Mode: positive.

{"title": "S1", "precursor_mz": 215.1800, "precursor_charge": "1+", "ions": {"95.0861": [6, "C7H11+ (C9H12 lost)"], "117.0701": [6, "C9H9+ (C7H14 lost)"], "119.0857": [3, "C9H11+ (C7H12 lost)"], "131.0855": [9, "C10H11+ (C6H12 lost)"], "133.1014": [9, "C10H13+ (C6H10 lost)"], "145.1012": [9, "C11H13+ (C5H10 lost)"], "147.1167": 3, "159.1170": [11, "C12H15+ (C4H8 lost)"], "173.1325": [24, "C13H17+ (C3H6 lost)"], "215.1796": [100, "C16H23+ precursor"]}}
ID: The ion is C16H23+. It comes off at 34.5 min.

{"title": "S2", "precursor_mz": 215.1800, "precursor_charge": "1+", "ions": {"117.0702": [8, "C9H9+ (C7H14 lost)"], "119.0860": [10, "C9H11+ (C7H12 lost)"], "121.1015": [3, "C9H13+ (C7H10 lost)"], "131.0853": [10, "C10H11+ (C6H12 lost)"], "133.1011": [13, "C10H13+ (C6H10 lost)"], "145.1012": [7, "C11H13+ (C5H10 lost)"], "147.1171": [5, "C11H15+ (C5H8 lost)"], "159.1173": [15, "C12H15+ (C4H8 lost)"], "173.1325": [23, "C13H17+ (C3H6 lost)"], "215.1796": [100, "C16H23+ precursor"]}}
ID: The ion is C16H23+. It comes off at 34.5 min.

{"title": "S3", "precursor_mz": 271.2643, "precursor_charge": "1+", "ions": {"55.0553": [11, "C4H7+"], "57.0709": [47, "C4H9+"], "69.0708": [21, "C5H9+"], "71.0865": [26, "C5H11+"], "83.0863": [18, "C6H11+ (C11H24O2 lost)"], "85.1020": [12, "C6H13+ (C11H22O2 lost)"], "97.1017": [13, "C7H13+ (C10H22O2 lost)"], "103.0759": [34, "C5H11O2+ (C12H24 lost)"], "117.0914": [19, "C6H13O2+ (C11H22 lost)"], "271.2633": [100, "C17H35O2+ precursor"]}}
ID: Ion C17H35O2+, likely [M+H]+ of C17H34O2; structure open. Class: Fatty Acyls. It comes off at 34.5 min.
Chance of each structure for C17H34O2 [M+H]+: Methyl hexadecanoate, CCCCCCCCCCCCCCCC(=O)OC, p=0.38 | none of these, p=0.62

{"title": "S4", "precursor_mz": 233.1913, "precursor_charge": "1+", "ions": {"67.0552": [21, "C5H7+ (C11H18O lost)"], "81.0707": [27, "C6H9+ (C10H16O lost)"], "93.0705": [17, "C7H9+ (C9H16O lost)"], "95.0862": [29, "C7H11+ (C9H14O lost)"], "109.1016": [27, "C8H13+ (C8H12O lost)"], "121.1015": [26, "C9H13+ (C7H12O lost)"], "133.1013": [20, "C10H13+ (C6H12O lost)"], "135.1169": [22, "C10H15+ (C6H10O lost)"], "215.1794": 27, "233.1899": [100, "C16H25O+ precursor"]}}
ID: The ion is C16H25O+. It comes off at 34.5 min.

{"title": "S5", "precursor_mz": 215.1804, "precursor_charge": "1+", "ions": {"105.0704": [3, "C8H9+ (C8H14 lost)"], "117.0707": [5, "C9H9+ (C7H14 lost)"], "119.0857": [9, "C9H11+ (C7H12 lost)"], "121.1016": [7, "C9H13+ (C7H10 lost)"], "131.0861": [10, "C10H11+ (C6H12 lost)"], "133.1016": [11, "C10H13+ (C6H10 lost)"], "145.1013": [9, "C11H13+ (C5H10 lost)"], "159.1169": [12, "C12H15+ (C4H8 lost)"], "173.1326": [23, "C13H17+ (C3H6 lost)"], "215.1796": [100, "C16H23+ precursor"]}}
ID: The ion is C16H23+. It comes off at 34.5 min.

{"title": "S6", "precursor_mz": 233.1912, "precursor_charge": "1+", "ions": {"67.0552": [24, "C5H7+ (C11H18O lost)"], "81.0707": [32, "C6H9+ (C10H16O lost)"], "93.0705": [18, "C7H9+ (C9H16O lost)"], "95.0862": [32, "C7H11+ (C9H14O lost)"], "109.1017": [30, "C8H13+ (C8H12O lost)"], "121.1015": [29, "C9H13+ (C7H12O lost)"], "133.1013": [22, "C10H13+ (C6H12O lost)"], "135.1170": [26, "C10H15+ (C6H10O lost)"], "215.1795": 31, "233.1900": [100, "C16H25O+ precursor"]}}
ID: The ion is C16H25O+. It comes off at 34.6 min.

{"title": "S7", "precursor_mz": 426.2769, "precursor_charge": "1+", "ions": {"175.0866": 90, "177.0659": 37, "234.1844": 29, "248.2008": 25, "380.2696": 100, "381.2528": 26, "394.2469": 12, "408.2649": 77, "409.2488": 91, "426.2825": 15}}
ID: Unassigned. It comes off at 34.6 min.

{"title": "S8", "precursor_mz": 233.1913, "precursor_charge": "1+", "ions": {"67.0552": [23, "C5H7+ (C11H18O lost)"], "81.0707": [28, "C6H9+ (C10H16O lost)"], "95.0862": [31, "C7H11+ (C9H14O lost)"], "107.0860": [18, "C8H11+ (C8H14O lost)"], "109.1017": [29, "C8H13+ (C8H12O lost)"], "121.1015": [30, "C9H13+ (C7H12O lost)"], "133.1013": [22, "C10H13+ (C6H12O lost)"], "135.1168": [21, "C10H15+ (C6H10O lost)"], "215.1795": 29, "233.1899": [100, "C16H25O+ precursor"]}}
ID: The ion is C16H25O+. It comes off at 34.6 min.

{"title": "S9", "precursor_mz": 271.2643, "precursor_charge": "1+", "ions": {"55.0553": [12, "C4H7+"], "57.0710": [53, "C4H9+"], "69.0709": [23, "C5H9+"], "71.0865": [30, "C5H11+"], "83.0863": [18, "C6H11+ (C11H24O2 lost)"], "85.1021": [15, "C6H13+ (C11H22O2 lost)"], "97.1018": [17, "C7H13+ (C10H22O2 lost)"], "103.0759": [37, "C5H11O2+ (C12H24 lost)"], "117.0915": [23, "C6H13O2+ (C11H22 lost)"], "271.2632": [100, "C17H35O2+ precursor"]}}
ID: Ion C17H35O2+, likely [M+H]+ of C17H34O2; structure open. Class: Fatty Acyls. It comes off at 34.6 min.
Chance of each structure for C17H34O2 [M+H]+: Methyl hexadecanoate, CCCCCCCCCCCCCCCC(=O)OC, p=0.38 | none of these, p=0.62

{"title": "S10", "precursor_mz": 215.1805, "precursor_charge": "1+", "ions": {"95.0863": [3, "C7H11+ (C9H12 lost)"], "117.0704": [3, "C9H9+ (C7H14 lost)"], "119.0857": [6, "C9H11+ (C7H12 lost)"], "121.1012": [5, "C9H13+ (C7H10 lost)"], "131.0861": [9, "C10H11+ (C6H12 lost)"], "133.1015": [14, "C10H13+ (C6H10 lost)"], "145.1012": [8, "C11H13+ (C5H10 lost)"], "159.1169": [15, "C12H15+ (C4H8 lost)"], "173.1328": [22, "C13H17+ (C3H6 lost)"], "215.1795": [100, "C16H23+ precursor"]}}
ID: The ion is C16H23+. It comes off at 34.6 min.

{"title": "S11", "precursor_mz": 233.1913, "precursor_charge": "1+", "ions": {"67.0552": [25, "C5H7+ (C11H18O lost)"], "81.0707": [29, "C6H9+ (C10H16O lost)"], "93.0706": [20, "C7H9+ (C9H16O lost)"], "95.0862": [32, "C7H11+ (C9H14O lost)"], "109.1017": [32, "C8H13+ (C8H12O lost)"], "121.1016": [30, "C9H13+ (C7H12O lost)"], "133.1014": [23, "C10H13+ (C6H12O lost)"], "135.1170": [25, "C10H15+ (C6H10O lost)"], "215.1796": 32, "233.1900": [100, "C16H25O+ precursor"]}}
ID: The ion is C16H25O+. It comes off at 34.6 min.

{"title": "S12", "precursor_mz": 271.2643, "precursor_charge": "1+", "ions": {"55.0552": [12, "C4H7+"], "57.0709": [61, "C4H9+"], "69.0709": [26, "C5H9+"], "71.0865": [31, "C5H11+"], "83.0863": [19, "C6H11+ (C11H24O2 lost)"], "85.1021": [17, "C6H13+ (C11H22O2 lost)"], "97.1017": [12, "C7H13+ (C10H22O2 lost)"], "103.0760": [41, "C5H11O2+ (C12H24 lost)"], "117.0913": [26, "C6H13O2+ (C11H22 lost)"], "271.2631": [100, "C17H35O2+ precursor"]}}
ID: Ion C17H35O2+, likely [M+H]+ of C17H34O2; structure open. Class: Fatty Acyls. It comes off at 34.6 min.
Chance of each structure for C17H34O2 [M+H]+: Methyl hexadecanoate, CCCCCCCCCCCCCCCC(=O)OC, p=0.38 | none of these, p=0.62

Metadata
Sample origin: Streptomyces coelicolor
Instrument: Diones UltiMate 3000
Study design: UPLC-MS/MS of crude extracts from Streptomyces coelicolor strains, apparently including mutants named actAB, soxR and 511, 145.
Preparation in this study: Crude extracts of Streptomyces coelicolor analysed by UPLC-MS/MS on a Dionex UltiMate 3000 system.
Data set: Streptomyces data August 2019
Keywords: Streptomyces
